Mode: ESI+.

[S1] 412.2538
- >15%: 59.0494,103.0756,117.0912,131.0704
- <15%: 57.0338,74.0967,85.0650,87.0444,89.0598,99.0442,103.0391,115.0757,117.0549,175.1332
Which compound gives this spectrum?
C18H38NO9+; most likely C18H34O9 as [M+NH4]+. No structure assigned. It comes off at 16.1 min.
Peak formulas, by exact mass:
  59.0494: C3H7O+
  99.0442: C5H7O2+
  103.0756: C5H11O2+
  117.0912: C6H13O2+
  131.0704: C6H11O3+

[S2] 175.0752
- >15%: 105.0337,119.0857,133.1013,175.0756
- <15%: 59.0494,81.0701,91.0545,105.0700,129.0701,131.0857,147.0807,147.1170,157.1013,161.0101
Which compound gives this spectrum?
The ion is C11H11O2+. It comes off at 16.1 min.
Peak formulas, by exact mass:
  105.0337: C7H5O+ (C4H6O lost)
  105.0700: C8H9+ (C3H2O2 lost)
  119.0857: C9H11+ (C2O2 lost)
  131.0857: C10H11+ (CO2 lost)
  147.0807: C10H11O+ (CO lost)
  175.0756: precursor

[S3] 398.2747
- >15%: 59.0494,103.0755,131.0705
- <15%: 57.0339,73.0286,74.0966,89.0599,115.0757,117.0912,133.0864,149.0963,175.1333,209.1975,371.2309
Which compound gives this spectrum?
C18H40NO8+; most likely C18H36O8 as [M+NH4]+. No structure assigned. It comes off at 16.1 min.
Peak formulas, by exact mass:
  59.0494: C3H7O+
  73.0286: C3H5O2+
  103.0755: C5H11O2+
  117.0912: C6H13O2+
  131.0705: C6H11O3+
Possible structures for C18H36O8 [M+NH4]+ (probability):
  CC(O)COC(C)COC(C)COC(C)COC(C)COC(C)C(=O)O (in silico) (0.20)
  CC(O)COC(C)COC(C)COC(C)C(=O)OC(C)COC(C)CO (0.03)
  not listed (0.77)

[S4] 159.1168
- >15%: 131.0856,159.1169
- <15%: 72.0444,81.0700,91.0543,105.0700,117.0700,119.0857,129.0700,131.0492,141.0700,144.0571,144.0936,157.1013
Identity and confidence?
The ion is C12H15+. It comes off at 16.1 min.
Peak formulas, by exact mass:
  91.0543: C7H7+ (C5H8 lost)
  105.0700: C8H9+ (C4H6 lost)
  117.0700: C9H9+ (C3H6 lost)
  119.0857: C9H11+ (C3H4 lost)
  129.0700: C10H9+ (C2H6 lost)
  131.0856: C10H11+ (C2H4 lost)
  144.0936: C11H12+•
  159.1169: precursor

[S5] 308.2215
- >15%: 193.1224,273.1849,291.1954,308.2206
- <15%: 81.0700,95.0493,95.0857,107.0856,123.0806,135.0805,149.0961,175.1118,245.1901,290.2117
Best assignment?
The ion is C18H30NO3+. It comes off at 16.1 min.
Peak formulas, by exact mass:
  81.0700: C6H9+
  95.0493: C6H7O+
  95.0857: C7H11+
  107.0856: C8H11+
  123.0806: C8H11O+
  135.0805: C9H11O+
  149.0961: C10H13O+
  175.1118: C12H15O+
  193.1224: C12H17O2+
  245.1901: C17H25O+ (CH5NO2 lost)
  273.1849: C18H25O2+ (H2O + NH3 lost)
  290.2117: C18H28NO2+ (H2O lost)
  291.1954: C18H27O3+ (NH3 lost)
  308.2206: precursor

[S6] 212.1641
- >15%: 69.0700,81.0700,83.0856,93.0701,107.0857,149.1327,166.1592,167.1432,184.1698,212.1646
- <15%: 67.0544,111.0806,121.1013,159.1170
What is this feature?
The ion is C12H22NO2+. It comes off at 16.2 min.
Peak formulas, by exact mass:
  67.0544: C5H7+
  69.0700: C5H9+
  81.0700: C6H9+
  83.0856: C6H11+
  93.0701: C7H9+
  107.0857: C8H11+
  111.0806: C7H11O+
  121.1013: C9H13+ (C3H9NO2 lost)
  149.1327: C11H17+ (CH5NO2 lost)
  159.1170: C12H15+ (2 H2O + NH3 lost)
  166.1592: C11H20N+ (CH2O2 lost)
  167.1432: C11H19O+ (CH3NO lost)
  184.1698: C11H22NO+ (CO lost)
  212.1646: precursor

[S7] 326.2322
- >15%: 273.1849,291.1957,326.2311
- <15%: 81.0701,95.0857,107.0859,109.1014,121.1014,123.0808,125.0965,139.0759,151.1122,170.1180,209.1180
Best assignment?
The ion is C18H32NO4+. It comes off at 16.2 min.
Peak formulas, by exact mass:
  81.0701: C6H9+
  95.0857: C7H11+
  107.0859: C8H11+
  109.1014: C8H13+
  121.1014: C9H13+
  123.0808: C8H11O+
  125.0965: C8H13O+
  139.0759: C8H11O2+
  151.1122: C10H15O+
  170.1180: C9H16NO2+
  209.1180: C12H17O3+
  273.1849: C18H25O2+ (2 H2O + NH3 lost)
  291.1957: C18H27O3+ (H2O + NH3 lost)
  326.2311: precursor

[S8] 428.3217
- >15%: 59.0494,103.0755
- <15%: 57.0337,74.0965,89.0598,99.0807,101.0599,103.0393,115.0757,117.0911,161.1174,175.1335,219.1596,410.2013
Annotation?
C20H46NO8+; most likely C20H42O8 as [M+NH4]+. No structure assigned. Class: Organooxygen compounds. It comes off at 16.2 min.
Peak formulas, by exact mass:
  59.0494: C3H7O+
  101.0599: C5H9O2+
  103.0755: C5H11O2+
  117.0911: C6H13O2+
  161.1174: C8H17O3+
Possible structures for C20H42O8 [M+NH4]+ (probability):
  CC(O)COC(C)COC(C)COC(C)COC(C)COC(C)COCCO (in silico) (0.13)
  CC(CO)OCC(C)OCC(C)OCC(C)OCC(C)OCC(C)OCCO (in silico) (0.04)
  not listed (0.83)

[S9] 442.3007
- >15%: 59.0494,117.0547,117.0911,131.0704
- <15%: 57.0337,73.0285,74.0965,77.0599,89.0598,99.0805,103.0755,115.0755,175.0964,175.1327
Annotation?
C20H44NO9+; most likely C20H40O9 as [M+NH4]+. No structure assigned. It comes off at 16.2 min.
Peak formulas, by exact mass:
  59.0494: C3H7O+
  89.0598: C4H9O2+
  103.0755: C5H11O2+
  117.0547: C5H9O3+
  117.0911: C6H13O2+
  131.0704: C6H11O3+

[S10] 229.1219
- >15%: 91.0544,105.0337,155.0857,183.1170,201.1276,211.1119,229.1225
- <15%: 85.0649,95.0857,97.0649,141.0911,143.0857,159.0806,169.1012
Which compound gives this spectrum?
The ion is C15H17O2+. It comes off at 16.2 min.
Peak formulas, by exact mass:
  85.0649: C5H9O+
  91.0544: C7H7+
  95.0857: C7H11+
  97.0649: C6H9O+
  105.0337: C7H5O+
  141.0911: C8H13O2+ (C7H4 lost)
  143.0857: C11H11+ (C4H6O2 lost)
  155.0857: C12H11+ (C3H6O2 lost)
  159.0806: C11H11O+ (C4H6O lost)
  169.1012: C13H13+ (C2H4O2 lost)
  183.1170: C14H15+ (CH2O2 lost)
  201.1276: C14H17O+ (CO lost)
  211.1119: C15H15O+ (H2O lost)
  229.1225: precursor

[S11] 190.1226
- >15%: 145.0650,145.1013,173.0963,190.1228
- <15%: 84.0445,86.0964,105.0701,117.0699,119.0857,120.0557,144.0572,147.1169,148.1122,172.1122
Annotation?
The ion is C12H16NO+. It comes off at 16.2 min.
Peak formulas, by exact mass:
  84.0445: C4H6NO+
  117.0699: C9H9+ (C3H7NO lost)
  119.0857: C9H11+ (C3H5NO lost)
  145.0650: C10H9O+ (C2H7N lost)
  145.1013: C11H13+ (CH3NO lost)
  147.1169: C11H15+ (HNCO lost)
  148.1122: C10H14N+ (C2H2O lost)
  173.0963: C12H13O+ (NH3 lost)
  190.1228: precursor

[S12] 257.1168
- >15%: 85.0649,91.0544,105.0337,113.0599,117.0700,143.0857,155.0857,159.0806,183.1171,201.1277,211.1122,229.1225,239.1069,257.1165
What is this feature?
The ion is C16H17O3+. It comes off at 16.2 min.
Peak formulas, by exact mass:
  85.0649: C5H9O+
  91.0544: C7H7+
  105.0337: C7H5O+
  113.0599: C6H9O2+
  117.0700: C9H9+
  143.0857: C11H11+
  155.0857: C12H11+
  159.0806: C11H11O+ (C5H6O2 lost)
  183.1171: C14H15+ (C2H2O3 lost)
  201.1277: C14H17O+ (C2O2 lost)
  211.1122: C15H15O+ (CH2O2 lost)
  229.1225: C15H17O2+ (CO lost)
  239.1069: C16H15O2+ (H2O lost)
  257.1165: precursor

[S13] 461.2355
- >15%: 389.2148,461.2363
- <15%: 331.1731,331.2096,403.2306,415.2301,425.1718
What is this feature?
C20H38NaO10+; most likely C20H38O10 as [M+Na]+. No structure assigned. Class: Carboxylic acids and derivatives. It comes off at 16.2 min.
Peak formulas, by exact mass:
  389.2148: C17H34NaO8+ (C3H4O2 lost)
  403.2306: C18H36NaO8+ (C2H2O2 lost)
  461.2363: precursor
Possible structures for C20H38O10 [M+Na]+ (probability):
  CC(COC(C)COC(C)COC(C)COC(C)COC(C)C(=O)O)OCC(=O)O (in silico) (0.12)
  C=CCOCCOCCOCCOCCOCCOCCOCCOCCC(=O)O (0.07)
  not listed (0.81)

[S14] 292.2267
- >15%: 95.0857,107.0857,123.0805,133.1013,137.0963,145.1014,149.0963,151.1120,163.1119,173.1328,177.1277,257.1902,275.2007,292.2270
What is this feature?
The ion is C18H30NO2+. It comes off at 16.3 min.
Peak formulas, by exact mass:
  95.0857: C7H11+
  107.0857: C8H11+
  123.0805: C8H11O+
  133.1013: C10H13+
  137.0963: C9H13O+
  145.1014: C11H13+
  149.0963: C10H13O+
  151.1120: C10H15O+
  163.1119: C11H15O+
  173.1328: C13H17+
  177.1277: C12H17O+
  257.1902: C18H25O+ (H2O + NH3 lost)
  275.2007: C18H27O2+ (NH3 lost)
  292.2270: precursor

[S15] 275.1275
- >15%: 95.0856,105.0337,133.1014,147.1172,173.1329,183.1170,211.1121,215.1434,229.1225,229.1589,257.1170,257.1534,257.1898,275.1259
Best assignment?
The ion is C16H19O4+. It comes off at 16.3 min.
Peak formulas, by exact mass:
  95.0856: C7H11+
  105.0337: C7H5O+
  133.1014: C10H13+
  147.1172: C11H15+
  173.1329: C13H17+
  183.1170: C14H15+ (C2H4O4 lost)
  211.1121: C15H15O+ (CH2O2 + H2O lost)
  229.1225: C15H17O2+ (CH2O2 lost)
  257.1170: C16H17O3+ (H2O lost)
  275.1259: precursor

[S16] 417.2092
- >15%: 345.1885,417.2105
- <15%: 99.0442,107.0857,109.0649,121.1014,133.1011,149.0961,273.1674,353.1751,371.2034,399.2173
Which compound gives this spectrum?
C18H34NaO9+; most likely C18H34O9 as [M+Na]+. No structure assigned. It comes off at 16.3 min.
Peak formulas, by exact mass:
  273.1674: C12H26NaO5+
  345.1885: C15H30NaO7+ (C3H4O2 lost)
  417.2105: precursor
Possible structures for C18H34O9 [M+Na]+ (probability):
  O=C(O)CCOCCCOCCCOCCCOCCCOCCC(=O)O (in silico) (0.15)
  C=CCOCCOCCOCCOCCOCCOCCOCCC(=O)O (0.08)
  not listed (0.77)

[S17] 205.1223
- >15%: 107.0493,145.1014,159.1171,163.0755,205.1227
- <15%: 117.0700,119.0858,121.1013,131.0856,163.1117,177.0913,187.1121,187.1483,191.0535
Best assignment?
The ion is C13H17O2+. It comes off at 16.3 min.
Peak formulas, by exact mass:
  107.0493: C7H7O+ (C6H10O lost)
  117.0700: C9H9+ (C4H8O2 lost)
  119.0858: C9H11+ (C4H6O2 lost)
  121.1013: C9H13+ (C4H4O2 lost)
  131.0856: C10H11+ (C3H6O2 lost)
  145.1014: C11H13+ (C2H4O2 lost)
  159.1171: C12H15+ (CH2O2 lost)
  163.0755: C10H11O2+ (C3H6 lost)
  163.1117: C11H15O+ (C2H2O lost)
  177.0913: C11H13O2+ (C2H4 lost)
  187.1121: C13H15O+ (H2O lost)
  205.1227: precursor

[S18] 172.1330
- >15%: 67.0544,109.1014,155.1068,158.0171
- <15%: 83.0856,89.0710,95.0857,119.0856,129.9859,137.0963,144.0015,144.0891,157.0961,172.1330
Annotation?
The ion is C9H18NO2+. It comes off at 16.3 min.
Peak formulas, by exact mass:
  67.0544: C5H7+
  83.0856: C6H11+ (C3H7NO2 lost)
  95.0857: C7H11+ (C2H7NO2 lost)
  109.1014: C8H13+ (CH5NO2 lost)
  119.0856: C9H11+ (2 H2O + NH3 lost)
  137.0963: C9H13O+ (H2O + NH3 lost)
  155.1068: C9H15O2+ (NH3 lost)
  172.1330: precursor

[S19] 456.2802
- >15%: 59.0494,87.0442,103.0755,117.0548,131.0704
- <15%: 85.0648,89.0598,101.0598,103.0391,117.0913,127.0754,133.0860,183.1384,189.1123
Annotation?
C20H42NO10+; most likely C20H38O10 as [M+NH4]+. No structure assigned. It comes off at 16.3 min.
Peak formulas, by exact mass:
  59.0494: C3H7O+
  87.0442: C4H7O2+
  89.0598: C4H9O2+
  103.0391: C4H7O3+
  103.0755: C5H11O2+
  117.0548: C5H9O3+
  117.0913: C6H13O2+
  131.0704: C6H11O3+

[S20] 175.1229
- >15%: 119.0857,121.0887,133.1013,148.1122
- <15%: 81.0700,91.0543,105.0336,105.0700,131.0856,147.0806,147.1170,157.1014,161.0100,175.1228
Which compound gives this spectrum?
C11H15N2+; most likely C11H14N2 as [M+H]+. No structure assigned. It comes off at 16.3 min.
Peak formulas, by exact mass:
  105.0700: C8H9+ (C3H6N2 lost)
  119.0857: C9H11+ (C2H4N2 lost)
  121.0887: C8H11N+•
  133.1013: C10H13+ (CH2N2 lost)
  148.1122: C10H14N+ (HCN lost)
  175.1228: precursor

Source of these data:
Instrument: Q Exactive HF
Study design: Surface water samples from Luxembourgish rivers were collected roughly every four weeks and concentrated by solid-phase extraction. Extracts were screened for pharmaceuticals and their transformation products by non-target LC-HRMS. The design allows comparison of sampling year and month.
Sample: method: LC-HRMS Q Exactive HF, positive mode; material: river surface water; setting: river, Luxembourg monitoring; extract: solid-phase extraction (HLB disk), acetonitrile/water 10:90
Data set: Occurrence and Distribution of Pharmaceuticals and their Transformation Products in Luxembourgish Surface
